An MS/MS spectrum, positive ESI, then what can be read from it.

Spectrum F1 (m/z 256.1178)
168.1020 (100, C9H14NO2+), 210.1127 (92, C11H16NO3+), 256.1181 (44, C12H18NO5+ precursor), 163.0730 (18), 125.0961 (14, C8H13O+), 83.0856 (9, C6H11+), 95.0856 (9, C7H11+), 81.0700 (8, C6H9+), 69.0701 (8, C5H9+), 57.0703 (7, C4H9+), 177.1030 (7), 237.1229 (6), 191.1070 (6), 122.0602 (6, C7H8NO+), 135.0804 (6, C9H11O+), 173.0960 (6), 97.0650 (6, C6H9O+), 182.1177 (6, C10H16NO2+), 211.1161 (6), 169.1058 (6), 90.0551 (5, C3H8NO2+), 109.1013 (5, C8H13+)
Interpretation: Tentative composition C12H18NO5+. Confidence 0.81. Retention time: 2.2 min.

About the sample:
Source: Alternaria
Instrument: Q Exactive
Preparation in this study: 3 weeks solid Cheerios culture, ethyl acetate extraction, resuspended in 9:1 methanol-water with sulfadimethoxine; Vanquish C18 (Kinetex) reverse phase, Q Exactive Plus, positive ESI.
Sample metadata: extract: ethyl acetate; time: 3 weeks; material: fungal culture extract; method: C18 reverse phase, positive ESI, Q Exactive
Study: Chemical and Genetic Fungal Diversity
Keywords: LCMS, ALTERNARIA
